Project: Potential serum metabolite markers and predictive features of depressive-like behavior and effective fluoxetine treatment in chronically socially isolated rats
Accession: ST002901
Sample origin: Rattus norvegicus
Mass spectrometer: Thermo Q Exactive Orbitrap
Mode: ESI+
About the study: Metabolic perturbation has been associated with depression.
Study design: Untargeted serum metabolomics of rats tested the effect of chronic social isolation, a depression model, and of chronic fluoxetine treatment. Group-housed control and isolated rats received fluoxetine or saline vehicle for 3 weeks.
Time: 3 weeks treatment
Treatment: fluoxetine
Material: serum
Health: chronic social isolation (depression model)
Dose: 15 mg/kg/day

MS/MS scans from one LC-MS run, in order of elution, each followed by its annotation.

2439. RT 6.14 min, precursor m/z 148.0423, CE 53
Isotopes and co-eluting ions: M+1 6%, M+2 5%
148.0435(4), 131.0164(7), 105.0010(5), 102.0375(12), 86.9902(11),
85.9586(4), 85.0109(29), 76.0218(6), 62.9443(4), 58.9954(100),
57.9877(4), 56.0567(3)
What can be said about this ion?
Composition C5H10NO2S+; not identified further. Likely class: Carboxylic acids and derivatives. (p = 1.00)

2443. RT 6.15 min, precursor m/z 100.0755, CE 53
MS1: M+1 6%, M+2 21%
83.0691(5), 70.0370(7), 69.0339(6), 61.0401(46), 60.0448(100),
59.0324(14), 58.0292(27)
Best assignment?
Composition C5H10NO+; not identified further. (p = 1.00)

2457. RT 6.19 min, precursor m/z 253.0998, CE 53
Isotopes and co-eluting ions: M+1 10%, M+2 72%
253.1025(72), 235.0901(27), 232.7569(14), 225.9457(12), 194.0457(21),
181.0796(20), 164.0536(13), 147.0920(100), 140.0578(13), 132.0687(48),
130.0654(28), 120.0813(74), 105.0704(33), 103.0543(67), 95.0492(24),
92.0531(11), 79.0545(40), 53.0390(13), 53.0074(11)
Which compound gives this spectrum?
C12H17N2O2S+; most likely C12H16N2O2S as [M+H]+. No structure assigned. Likely class: Benzene and substituted derivatives. (p = 0.95)

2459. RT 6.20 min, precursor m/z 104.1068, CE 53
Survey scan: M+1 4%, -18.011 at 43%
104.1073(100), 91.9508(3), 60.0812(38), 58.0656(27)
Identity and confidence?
Composition C5H14NO+; not identified further. Likely class: Organonitrogen compounds. (p = 1.00)

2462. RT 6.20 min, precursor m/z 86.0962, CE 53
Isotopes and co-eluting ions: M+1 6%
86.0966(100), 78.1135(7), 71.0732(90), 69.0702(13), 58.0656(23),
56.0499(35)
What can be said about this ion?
Composition C5H12N+; not identified further. Likely class: Organonitrogen compounds. Possibly formed in the source. (p = 1.00)

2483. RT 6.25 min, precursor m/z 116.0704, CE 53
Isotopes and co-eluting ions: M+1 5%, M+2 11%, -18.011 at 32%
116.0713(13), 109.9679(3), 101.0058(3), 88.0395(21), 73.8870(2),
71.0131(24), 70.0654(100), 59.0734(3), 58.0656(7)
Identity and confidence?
C5H10NO2+; most likely C5H9NO2 as [M+H]+. No structure assigned. (p = 0.88).
Possible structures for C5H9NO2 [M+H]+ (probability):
  Proline, O=C(O)C1CCCN1 41%
  not listed 59%

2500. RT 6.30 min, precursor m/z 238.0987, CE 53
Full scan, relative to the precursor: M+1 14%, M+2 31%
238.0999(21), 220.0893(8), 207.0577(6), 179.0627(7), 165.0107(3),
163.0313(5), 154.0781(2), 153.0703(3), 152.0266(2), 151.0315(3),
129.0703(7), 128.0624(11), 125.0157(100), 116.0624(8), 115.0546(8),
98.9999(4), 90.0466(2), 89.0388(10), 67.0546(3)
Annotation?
C13H16ClNO, seen as [M+H]+. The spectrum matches Ketamine, CNC1(c2ccccc2Cl)CCCCC1=O (MSI level 2). (Benzenoids > Benzene and substituted derivatives)

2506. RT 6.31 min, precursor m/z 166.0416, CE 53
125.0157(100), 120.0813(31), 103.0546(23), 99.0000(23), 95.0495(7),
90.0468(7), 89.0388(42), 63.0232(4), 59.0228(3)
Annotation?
Composition C9H9ClN+; not identified further. Likely class: Benzene and substituted derivatives. (p = 0.99)

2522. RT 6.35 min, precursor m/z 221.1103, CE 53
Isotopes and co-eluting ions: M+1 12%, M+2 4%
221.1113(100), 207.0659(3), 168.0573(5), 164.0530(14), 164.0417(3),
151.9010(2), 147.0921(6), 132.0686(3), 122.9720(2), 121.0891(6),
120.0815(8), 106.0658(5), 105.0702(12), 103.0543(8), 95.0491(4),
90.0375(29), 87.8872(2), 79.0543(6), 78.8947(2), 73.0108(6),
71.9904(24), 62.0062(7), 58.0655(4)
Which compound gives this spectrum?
[M+H]+ of C12H16N2S: Xylazine, Cc1cccc(C)c1NC1=NCCCS1, or an isomer much like it. (p = 0.99).
Possible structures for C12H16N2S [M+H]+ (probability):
  Xylazine, Cc1cccc(C)c1NC1=NCCCS1 49%
  not listed 51%

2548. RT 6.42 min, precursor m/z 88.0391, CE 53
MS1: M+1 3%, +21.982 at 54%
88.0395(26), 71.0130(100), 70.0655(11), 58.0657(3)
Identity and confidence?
Composition C3H6NO2+; not identified further. (p = 1.00)

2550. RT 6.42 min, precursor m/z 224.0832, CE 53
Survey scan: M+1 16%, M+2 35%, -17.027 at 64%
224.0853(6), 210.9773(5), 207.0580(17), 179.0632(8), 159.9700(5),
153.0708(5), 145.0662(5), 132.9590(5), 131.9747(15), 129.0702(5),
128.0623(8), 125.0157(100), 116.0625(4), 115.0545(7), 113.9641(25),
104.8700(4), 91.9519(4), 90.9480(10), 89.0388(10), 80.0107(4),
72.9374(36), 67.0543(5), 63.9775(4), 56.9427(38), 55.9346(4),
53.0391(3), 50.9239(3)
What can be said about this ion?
Composition C12H15ClNO+; not identified further. (p = 1.00)

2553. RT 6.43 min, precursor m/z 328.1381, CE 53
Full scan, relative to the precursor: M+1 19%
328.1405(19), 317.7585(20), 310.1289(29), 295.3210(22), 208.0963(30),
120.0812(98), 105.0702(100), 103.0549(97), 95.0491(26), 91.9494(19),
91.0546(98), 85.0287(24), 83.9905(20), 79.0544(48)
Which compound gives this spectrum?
C15H22NO7+; most likely C15H21NO7 as [M+H]+. No structure assigned. (p = 0.82)

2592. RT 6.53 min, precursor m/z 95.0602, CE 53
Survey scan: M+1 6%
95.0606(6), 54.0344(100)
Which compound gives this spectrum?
Composition C5H7N2+; not identified further. (p = 0.97)

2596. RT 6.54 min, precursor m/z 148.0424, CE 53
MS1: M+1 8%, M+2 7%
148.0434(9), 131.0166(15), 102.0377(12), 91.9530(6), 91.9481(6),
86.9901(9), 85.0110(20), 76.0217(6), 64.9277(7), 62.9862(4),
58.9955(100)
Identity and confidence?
Composition C5H10NO2S+; not identified further. Likely class: Carboxylic acids and derivatives. (p = 1.00)

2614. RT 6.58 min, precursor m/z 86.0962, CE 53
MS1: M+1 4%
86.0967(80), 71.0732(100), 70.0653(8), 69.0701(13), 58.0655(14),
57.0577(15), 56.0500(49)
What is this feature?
Composition C5H12N+; not identified further. Possibly formed in the source. (p = 1.00)

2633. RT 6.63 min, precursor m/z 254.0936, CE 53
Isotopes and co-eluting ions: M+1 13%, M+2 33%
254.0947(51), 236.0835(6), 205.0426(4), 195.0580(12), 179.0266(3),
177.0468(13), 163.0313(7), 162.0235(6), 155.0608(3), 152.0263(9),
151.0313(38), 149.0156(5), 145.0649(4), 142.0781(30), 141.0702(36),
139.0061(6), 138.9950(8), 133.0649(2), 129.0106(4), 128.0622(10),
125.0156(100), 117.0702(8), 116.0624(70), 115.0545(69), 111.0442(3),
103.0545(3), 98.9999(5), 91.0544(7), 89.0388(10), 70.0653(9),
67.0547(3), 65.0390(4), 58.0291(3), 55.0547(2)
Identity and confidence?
Composition C13H17ClNO2+; not identified further. (p = 0.97)

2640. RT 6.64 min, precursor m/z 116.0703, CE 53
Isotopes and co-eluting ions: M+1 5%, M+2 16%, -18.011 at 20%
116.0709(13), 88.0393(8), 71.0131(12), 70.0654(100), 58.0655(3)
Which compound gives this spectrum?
C5H10NO2+; most likely C5H9NO2 as [M+H]+. No structure assigned. Likely class: Carboxylic acids and derivatives. (p = 0.88).
Possible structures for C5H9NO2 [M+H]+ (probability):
  Proline, O=C(O)C1CCCN1 41%
  not listed 59%

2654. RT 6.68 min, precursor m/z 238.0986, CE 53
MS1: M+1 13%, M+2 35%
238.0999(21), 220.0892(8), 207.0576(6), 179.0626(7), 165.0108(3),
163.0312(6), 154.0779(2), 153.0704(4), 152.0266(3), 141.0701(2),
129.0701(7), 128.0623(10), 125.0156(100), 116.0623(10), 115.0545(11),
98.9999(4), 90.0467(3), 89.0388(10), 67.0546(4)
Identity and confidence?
Neutral formula C13H16ClNO ([M+H]+); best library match Ketamine, SMILES CNC1(c2ccccc2Cl)CCCCC1=O. Regioisomers cannot be ruled out by MS2. (Benzenoids / Benzene and substituted derivatives)
